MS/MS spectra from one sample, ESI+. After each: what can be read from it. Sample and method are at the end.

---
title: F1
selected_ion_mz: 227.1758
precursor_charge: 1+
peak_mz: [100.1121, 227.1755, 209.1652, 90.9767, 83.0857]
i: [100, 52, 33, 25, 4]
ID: Ion formula C12H23N2O2+; adduct and structure open. RT 8.2 min.
Fragment ions: 83.0857 C6H11+ (loss of C6H12N2O2); 100.1121 C6H14N+ (loss of C6H9NO2); 209.1652 C12H21N2O+ (loss of H2O); 227.1755 precursor

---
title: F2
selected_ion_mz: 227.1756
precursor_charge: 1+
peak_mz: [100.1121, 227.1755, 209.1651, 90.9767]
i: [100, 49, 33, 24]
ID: Ion formula C12H23N2O2+; adduct and structure open. RT 8.2 min.
Fragment ions: 100.1121 C6H14N+ (loss of C6H9NO2); 209.1651 C12H21N2O+ (loss of H2O); 227.1755 precursor

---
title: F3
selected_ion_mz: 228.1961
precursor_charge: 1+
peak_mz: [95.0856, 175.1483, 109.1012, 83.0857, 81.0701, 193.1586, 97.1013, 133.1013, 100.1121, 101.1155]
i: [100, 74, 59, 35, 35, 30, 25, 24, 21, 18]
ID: Ion formula C13H26NO2+; adduct and structure open. Likely class: Fatty Acyls. RT 8.3 min.
Fragment ions: 81.0701 C6H9+ (loss of C7H17NO2); 83.0857 C6H11+ (loss of C7H15NO2); 95.0856 C7H11+ (loss of C6H15NO2); 97.1013 C7H13+ (loss of C6H13NO2); 100.1121 C6H14N+ (loss of C7H12O2); 109.1012 C8H13+ (loss of C5H13NO2); 133.1013 C10H13+ (loss of C3H13NO2); 175.1483 C13H19+ (loss of 2 H2O + NH3); 193.1586 C13H21O+ (loss of H2O + NH3)

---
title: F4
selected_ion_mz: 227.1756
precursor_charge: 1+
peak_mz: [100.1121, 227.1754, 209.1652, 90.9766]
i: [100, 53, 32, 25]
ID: Ion formula C12H23N2O2+; adduct and structure open. RT 8.3 min.
Fragment ions: 100.1121 C6H14N+ (loss of C6H9NO2); 209.1652 C12H21N2O+ (loss of H2O); 227.1754 precursor

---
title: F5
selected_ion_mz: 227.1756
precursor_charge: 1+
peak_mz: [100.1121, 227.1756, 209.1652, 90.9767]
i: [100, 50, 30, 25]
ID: Ion formula C12H23N2O2+; adduct and structure open. RT 8.4 min.
Fragment ions: 100.1121 C6H14N+ (loss of C6H9NO2); 209.1652 C12H21N2O+ (loss of H2O); 227.1756 precursor

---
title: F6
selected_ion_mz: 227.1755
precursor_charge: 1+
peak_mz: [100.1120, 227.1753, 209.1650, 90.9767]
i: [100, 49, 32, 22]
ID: Ion formula C12H23N2O2+; adduct and structure open. RT 8.5 min.
Fragment ions: 100.1120 C6H14N+ (loss of C6H9NO2); 209.1650 C12H21N2O+ (loss of H2O); 227.1753 precursor

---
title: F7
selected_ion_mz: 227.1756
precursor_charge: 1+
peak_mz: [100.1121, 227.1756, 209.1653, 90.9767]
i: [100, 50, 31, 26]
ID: Ion formula C12H23N2O2+; adduct and structure open. RT 8.6 min.
Fragment ions: 100.1121 C6H14N+ (loss of C6H9NO2); 209.1653 C12H21N2O+ (loss of H2O); 227.1756 precursor

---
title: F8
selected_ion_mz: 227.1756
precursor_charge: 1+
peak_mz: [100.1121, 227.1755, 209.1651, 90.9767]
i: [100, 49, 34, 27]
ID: Ion formula C12H23N2O2+; adduct and structure open. RT 8.7 min.
Fragment ions: 100.1121 C6H14N+ (loss of C6H9NO2); 209.1651 C12H21N2O+ (loss of H2O); 227.1755 precursor

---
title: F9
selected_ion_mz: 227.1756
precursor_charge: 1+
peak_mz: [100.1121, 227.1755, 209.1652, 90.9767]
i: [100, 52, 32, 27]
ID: Ion formula C12H23N2O2+; adduct and structure open. RT 8.8 min.
Fragment ions: 100.1121 C6H14N+ (loss of C6H9NO2); 209.1652 C12H21N2O+ (loss of H2O); 227.1755 precursor

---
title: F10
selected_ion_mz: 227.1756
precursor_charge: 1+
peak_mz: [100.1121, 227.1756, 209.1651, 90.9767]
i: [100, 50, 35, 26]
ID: Ion formula C12H23N2O2+; adduct and structure open. RT 8.9 min.
Fragment ions: 100.1121 C6H14N+ (loss of C6H9NO2); 209.1651 C12H21N2O+ (loss of H2O); 227.1756 precursor

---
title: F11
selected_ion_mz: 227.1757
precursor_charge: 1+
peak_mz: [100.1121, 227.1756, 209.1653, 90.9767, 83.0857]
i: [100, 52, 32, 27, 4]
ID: Ion formula C12H23N2O2+; adduct and structure open. RT 8.9 min.
Fragment ions: 83.0857 C6H11+ (loss of C6H12N2O2); 100.1121 C6H14N+ (loss of C6H9NO2); 209.1653 C12H21N2O+ (loss of H2O); 227.1756 precursor

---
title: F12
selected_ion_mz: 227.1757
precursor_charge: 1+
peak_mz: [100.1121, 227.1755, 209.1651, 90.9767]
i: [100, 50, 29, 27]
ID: Ion formula C12H23N2O2+; adduct and structure open. RT 9.0 min.
Fragment ions: 100.1121 C6H14N+ (loss of C6H9NO2); 209.1651 C12H21N2O+ (loss of H2O); 227.1755 precursor

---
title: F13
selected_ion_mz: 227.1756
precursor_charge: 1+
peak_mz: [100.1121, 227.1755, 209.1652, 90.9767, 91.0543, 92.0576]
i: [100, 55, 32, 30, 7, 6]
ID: Ion formula C12H23N2O2+; adduct and structure open. RT 9.1 min.
Fragment ions: 91.0543 C7H7+ (loss of C5H16N2O2); 100.1121 C6H14N+ (loss of C6H9NO2); 209.1652 C12H21N2O+ (loss of H2O); 227.1755 precursor

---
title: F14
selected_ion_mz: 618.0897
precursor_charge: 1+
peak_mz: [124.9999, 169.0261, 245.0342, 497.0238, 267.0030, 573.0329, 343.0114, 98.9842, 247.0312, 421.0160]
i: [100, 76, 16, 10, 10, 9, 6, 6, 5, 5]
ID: No confident match or formula. RT 9.7 min.

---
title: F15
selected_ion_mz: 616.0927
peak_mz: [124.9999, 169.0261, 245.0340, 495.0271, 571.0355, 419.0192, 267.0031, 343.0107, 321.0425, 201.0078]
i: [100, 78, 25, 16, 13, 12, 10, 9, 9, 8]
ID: No confident match or formula. RT 9.7 min.

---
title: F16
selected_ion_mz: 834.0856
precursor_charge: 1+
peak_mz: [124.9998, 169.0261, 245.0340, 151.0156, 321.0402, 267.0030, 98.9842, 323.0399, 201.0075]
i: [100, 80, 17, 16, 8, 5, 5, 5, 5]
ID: Unknown. RT 9.8 min.

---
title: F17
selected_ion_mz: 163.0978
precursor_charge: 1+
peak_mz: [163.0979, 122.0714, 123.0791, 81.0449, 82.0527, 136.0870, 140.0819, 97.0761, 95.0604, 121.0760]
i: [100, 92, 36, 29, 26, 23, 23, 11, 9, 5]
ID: Ion formula C8H11N4+; adduct and structure open. RT 10.9 min.
Fragment ions: 81.0449 C4H5N2+ (loss of C4H6N2); 95.0604 C5H7N2+ (loss of C3H4N2); 97.0761 C5H9N2+ (loss of C3H2N2); 121.0760 C7H9N2+ (loss of CH2N2); 122.0714 C6H8N3+ (loss of C2H3N); 123.0791 C6H9N3+•; 136.0870 C7H10N3+ (loss of HCN); 163.0979 precursor

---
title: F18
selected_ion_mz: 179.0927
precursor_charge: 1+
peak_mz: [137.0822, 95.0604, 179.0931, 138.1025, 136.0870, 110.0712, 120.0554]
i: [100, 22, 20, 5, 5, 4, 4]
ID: Ion formula C8H11N4O+; adduct and structure open. RT 10.9 min.
Fragment ions: 95.0604 C5H7N2+ (loss of C3H4N2O); 110.0712 C5H8N3+ (loss of C3H3NO); 120.0554 C6H6N3+ (loss of C2H5NO); 136.0870 C7H10N3+ (loss of HNCO); 137.0822 C6H9N4+ (loss of C2H2O); 179.0931 precursor

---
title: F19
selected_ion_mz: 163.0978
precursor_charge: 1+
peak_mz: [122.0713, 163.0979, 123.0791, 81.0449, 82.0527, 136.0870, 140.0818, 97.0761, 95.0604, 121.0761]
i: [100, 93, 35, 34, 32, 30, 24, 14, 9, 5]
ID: Ion formula C8H11N4+; adduct and structure open. RT 11.0 min.
Fragment ions: 81.0449 C4H5N2+ (loss of C4H6N2); 95.0604 C5H7N2+ (loss of C3H4N2); 97.0761 C5H9N2+ (loss of C3H2N2); 121.0761 C7H9N2+ (loss of CH2N2); 122.0713 C6H8N3+ (loss of C2H3N); 123.0791 C6H9N3+•; 136.0870 C7H10N3+ (loss of HCN); 163.0979 precursor

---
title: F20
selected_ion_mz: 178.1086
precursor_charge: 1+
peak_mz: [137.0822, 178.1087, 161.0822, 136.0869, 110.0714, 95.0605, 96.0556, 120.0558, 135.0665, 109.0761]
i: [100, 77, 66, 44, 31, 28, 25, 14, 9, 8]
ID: Ion formula C8H12N5+; adduct and structure open. RT 11.0 min.
Fragment ions: 95.0605 C5H7N2+ (loss of C3H5N3); 96.0556 C4H6N3+ (loss of C4H6N2); 109.0761 C6H9N2+ (loss of C2H3N3); 110.0714 C5H8N3+ (loss of C3H4N2); 120.0558 C6H6N3+ (loss of C2H6N2); 135.0665 C6H7N4+ (loss of C2H5N); 136.0869 C7H10N3+ (loss of CH2N2); 137.0822 C6H9N4+ (loss of C2H3N); 161.0822 C8H9N4+ (loss of NH3); 178.1087 precursor

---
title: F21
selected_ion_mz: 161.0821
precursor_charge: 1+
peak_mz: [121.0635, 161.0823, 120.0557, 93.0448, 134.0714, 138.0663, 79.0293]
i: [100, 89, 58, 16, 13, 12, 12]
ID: Ion formula C8H9N4+; adduct and structure open. RT 11.0 min.
Fragment ions: 79.0293 C4H3N2+ (loss of C4H6N2); 93.0448 C5H5N2+ (loss of C3H4N2); 120.0557 C6H6N3+ (loss of C2H3N); 121.0635 C6H7N3+•; 134.0714 C7H8N3+ (loss of HCN); 161.0823 precursor

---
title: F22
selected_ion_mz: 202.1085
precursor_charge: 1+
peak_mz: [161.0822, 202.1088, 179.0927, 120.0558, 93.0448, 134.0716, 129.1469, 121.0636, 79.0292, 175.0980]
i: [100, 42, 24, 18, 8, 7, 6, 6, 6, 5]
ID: Ion formula C10H12N5+; adduct and structure open. RT 11.0 min.
Fragment ions: 79.0292 C4H3N2+ (loss of C6H9N3); 93.0448 C5H5N2+ (loss of C5H7N3); 120.0558 C6H6N3+ (loss of C4H6N2); 134.0716 C7H8N3+ (loss of C3H4N2); 161.0822 C8H9N4+ (loss of C2H3N); 175.0980 C9H11N4+ (loss of HCN); 202.1088 precursor

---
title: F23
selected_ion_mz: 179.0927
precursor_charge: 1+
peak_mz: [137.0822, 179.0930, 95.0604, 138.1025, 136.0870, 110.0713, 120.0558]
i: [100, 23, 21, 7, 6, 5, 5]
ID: Ion formula C8H11N4O+; adduct and structure open. RT 11.0 min.
Fragment ions: 95.0604 C5H7N2+ (loss of C3H4N2O); 110.0713 C5H8N3+ (loss of C3H3NO); 120.0558 C6H6N3+ (loss of C2H5NO); 136.0870 C7H10N3+ (loss of HNCO); 137.0822 C6H9N4+ (loss of C2H2O); 179.0930 precursor

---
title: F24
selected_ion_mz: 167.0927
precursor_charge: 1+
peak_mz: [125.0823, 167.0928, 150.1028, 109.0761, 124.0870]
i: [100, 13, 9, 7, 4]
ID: Ion C7H11N4O+, likely [M+H]+ of C7H10N4O; structure open. Likely class: Organonitrogen compounds. RT 11.0 min.
Fragment ions: 109.0761 C6H9N2+ (loss of CH2N2O); 124.0870 C6H10N3+ (loss of HNCO); 125.0823 C5H9N4+ (loss of C2H2O); 167.0928 precursor
Structure candidates for C7H10N4O [M+H]+, most likely first: 0.06 CC(=O)Nc1nc(C)nc(C)n1 (in silico); 0.05 CC(=O)Nc1nnc(C)c(C)n1 (in silico); 0.04 N-[6-(methylamino)pyrimidin-4-yl]acetamide, CNc1cc(NC(C)=O)ncn1; 0.85 something else

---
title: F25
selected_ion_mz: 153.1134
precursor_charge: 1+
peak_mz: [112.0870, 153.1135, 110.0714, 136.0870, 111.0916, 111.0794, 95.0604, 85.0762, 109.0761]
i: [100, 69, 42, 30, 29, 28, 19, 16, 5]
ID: Ion formula C7H13N4+; adduct and structure open. RT 11.0 min.
Fragment ions: 85.0762 C4H9N2+ (loss of C3H4N2); 95.0604 C5H7N2+ (loss of C2H6N2); 109.0761 C6H9N2+ (loss of CH4N2); 110.0714 C5H8N3+ (loss of C2H5N); 111.0916 C6H11N2+ (loss of CH2N2); 112.0870 C5H10N3+ (loss of C2H3N); 136.0870 C7H10N3+ (loss of NH3); 153.1135 precursor

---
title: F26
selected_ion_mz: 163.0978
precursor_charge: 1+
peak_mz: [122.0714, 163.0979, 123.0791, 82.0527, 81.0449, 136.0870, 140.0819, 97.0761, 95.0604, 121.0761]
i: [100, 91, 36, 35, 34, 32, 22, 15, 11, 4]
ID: Ion formula C8H11N4+; adduct and structure open. RT 11.0 min.
Fragment ions: 81.0449 C4H5N2+ (loss of C4H6N2); 95.0604 C5H7N2+ (loss of C3H4N2); 97.0761 C5H9N2+ (loss of C3H2N2); 121.0761 C7H9N2+ (loss of CH2N2); 122.0714 C6H8N3+ (loss of C2H3N); 123.0791 C6H9N3+•; 136.0870 C7H10N3+ (loss of HCN); 163.0979 precursor

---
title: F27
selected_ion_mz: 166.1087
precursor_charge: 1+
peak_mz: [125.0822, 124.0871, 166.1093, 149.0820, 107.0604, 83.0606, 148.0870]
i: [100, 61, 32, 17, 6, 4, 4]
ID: Ion formula C7H12N5+; adduct and structure open. RT 11.0 min.
Fragment ions: 83.0606 C4H7N2+ (loss of C3H5N3); 107.0604 C6H7N2+ (loss of CH5N3); 124.0871 C6H10N3+ (loss of CH2N2); 125.0822 C5H9N4+ (loss of C2H3N); 149.0820 C7H9N4+ (loss of NH3); 166.1093 precursor

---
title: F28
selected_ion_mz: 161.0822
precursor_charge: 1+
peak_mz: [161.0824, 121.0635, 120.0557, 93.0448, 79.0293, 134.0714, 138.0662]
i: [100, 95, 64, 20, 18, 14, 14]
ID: Ion formula C8H9N4+; adduct and structure open. RT 11.1 min.
Fragment ions: 79.0293 C4H3N2+ (loss of C4H6N2); 93.0448 C5H5N2+ (loss of C3H4N2); 120.0557 C6H6N3+ (loss of C2H3N); 121.0635 C6H7N3+•; 134.0714 C7H8N3+ (loss of HCN); 161.0824 precursor

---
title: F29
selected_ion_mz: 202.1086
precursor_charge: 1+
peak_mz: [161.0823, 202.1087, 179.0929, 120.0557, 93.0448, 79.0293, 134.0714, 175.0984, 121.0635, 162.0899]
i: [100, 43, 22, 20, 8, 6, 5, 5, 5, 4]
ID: Ion formula C10H12N5+; adduct and structure open. RT 11.1 min.
Fragment ions: 79.0293 C4H3N2+ (loss of C6H9N3); 93.0448 C5H5N2+ (loss of C5H7N3); 120.0557 C6H6N3+ (loss of C4H6N2); 134.0714 C7H8N3+ (loss of C3H4N2); 161.0823 C8H9N4+ (loss of C2H3N); 175.0984 C9H11N4+ (loss of HCN); 202.1087 precursor

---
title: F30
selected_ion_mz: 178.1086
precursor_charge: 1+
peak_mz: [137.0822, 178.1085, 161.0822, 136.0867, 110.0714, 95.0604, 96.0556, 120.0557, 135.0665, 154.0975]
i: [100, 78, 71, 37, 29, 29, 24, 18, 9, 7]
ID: Ion formula C8H12N5+; adduct and structure open. RT 11.1 min.
Fragment ions: 95.0604 C5H7N2+ (loss of C3H5N3); 96.0556 C4H6N3+ (loss of C4H6N2); 110.0714 C5H8N3+ (loss of C3H4N2); 120.0557 C6H6N3+ (loss of C2H6N2); 135.0665 C6H7N4+ (loss of C2H5N); 136.0867 C7H10N3+ (loss of CH2N2); 137.0822 C6H9N4+ (loss of C2H3N); 161.0822 C8H9N4+ (loss of NH3); 178.1085 precursor

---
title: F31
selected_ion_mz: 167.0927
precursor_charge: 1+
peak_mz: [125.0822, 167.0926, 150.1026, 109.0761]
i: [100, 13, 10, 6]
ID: Ion C7H11N4O+, likely [M+H]+ of C7H10N4O; structure open. Likely class: Organonitrogen compounds. RT 11.1 min.
Fragment ions: 109.0761 C6H9N2+ (loss of CH2N2O); 125.0822 C5H9N4+ (loss of C2H2O); 167.0926 precursor
Structure candidates for C7H10N4O [M+H]+, most likely first: 0.06 CC(=O)Nc1nc(C)nc(C)n1 (in silico); 0.05 CC(=O)Nc1nnc(C)c(C)n1 (in silico); 0.04 N-[6-(methylamino)pyrimidin-4-yl]acetamide, CNc1cc(NC(C)=O)ncn1; 0.85 something else

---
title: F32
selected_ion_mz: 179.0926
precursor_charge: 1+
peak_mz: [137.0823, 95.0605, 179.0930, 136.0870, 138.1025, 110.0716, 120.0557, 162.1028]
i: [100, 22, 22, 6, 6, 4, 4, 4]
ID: Ion formula C8H11N4O+; adduct and structure open. RT 11.1 min.
Fragment ions: 95.0605 C5H7N2+ (loss of C3H4N2O); 110.0716 C5H8N3+ (loss of C3H3NO); 120.0557 C6H6N3+ (loss of C2H5NO); 136.0870 C7H10N3+ (loss of HNCO); 137.0823 C6H9N4+ (loss of C2H2O); 179.0930 precursor

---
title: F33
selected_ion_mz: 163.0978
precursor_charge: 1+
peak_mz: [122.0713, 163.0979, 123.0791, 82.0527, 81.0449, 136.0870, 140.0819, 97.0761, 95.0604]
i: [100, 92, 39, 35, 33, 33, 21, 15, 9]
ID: Ion formula C8H11N4+; adduct and structure open. RT 11.1 min.
Fragment ions: 81.0449 C4H5N2+ (loss of C4H6N2); 95.0604 C5H7N2+ (loss of C3H4N2); 97.0761 C5H9N2+ (loss of C3H2N2); 122.0713 C6H8N3+ (loss of C2H3N); 123.0791 C6H9N3+•; 136.0870 C7H10N3+ (loss of HCN); 163.0979 precursor

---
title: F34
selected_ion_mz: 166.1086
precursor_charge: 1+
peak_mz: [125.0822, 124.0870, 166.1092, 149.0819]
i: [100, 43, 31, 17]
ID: Ion formula C7H12N5+; adduct and structure open. RT 11.2 min.
Fragment ions: 124.0870 C6H10N3+ (loss of CH2N2); 125.0822 C5H9N4+ (loss of C2H3N); 149.0819 C7H9N4+ (loss of NH3); 166.1092 precursor

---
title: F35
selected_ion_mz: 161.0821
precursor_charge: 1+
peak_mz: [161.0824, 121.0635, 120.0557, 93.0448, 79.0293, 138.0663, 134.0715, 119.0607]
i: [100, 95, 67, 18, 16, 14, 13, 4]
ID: Ion formula C8H9N4+; adduct and structure open. RT 11.2 min.
Fragment ions: 79.0293 C4H3N2+ (loss of C4H6N2); 93.0448 C5H5N2+ (loss of C3H4N2); 119.0607 C7H7N2+ (loss of CH2N2); 120.0557 C6H6N3+ (loss of C2H3N); 121.0635 C6H7N3+•; 134.0715 C7H8N3+ (loss of HCN); 161.0824 precursor

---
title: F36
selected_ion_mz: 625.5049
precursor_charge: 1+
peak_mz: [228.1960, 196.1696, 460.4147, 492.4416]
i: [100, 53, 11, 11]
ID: No annotation. RT 11.2 min.

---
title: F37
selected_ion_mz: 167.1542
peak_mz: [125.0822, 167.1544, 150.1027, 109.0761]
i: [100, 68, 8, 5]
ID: Unassigned. RT 11.2 min.

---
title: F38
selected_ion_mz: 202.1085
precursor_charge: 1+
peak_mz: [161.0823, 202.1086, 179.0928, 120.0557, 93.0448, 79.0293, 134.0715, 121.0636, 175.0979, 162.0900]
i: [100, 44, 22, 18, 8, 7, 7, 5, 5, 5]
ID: Ion formula C10H12N5+; adduct and structure open. RT 11.2 min.
Fragment ions: 79.0293 C4H3N2+ (loss of C6H9N3); 93.0448 C5H5N2+ (loss of C5H7N3); 120.0557 C6H6N3+ (loss of C4H6N2); 134.0715 C7H8N3+ (loss of C3H4N2); 161.0823 C8H9N4+ (loss of C2H3N); 175.0979 C9H11N4+ (loss of HCN); 202.1086 precursor

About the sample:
Mass spectrometer: Q Exactive
Run type: blank
Data set: Moorea2021 Diel PearlJam Recharge
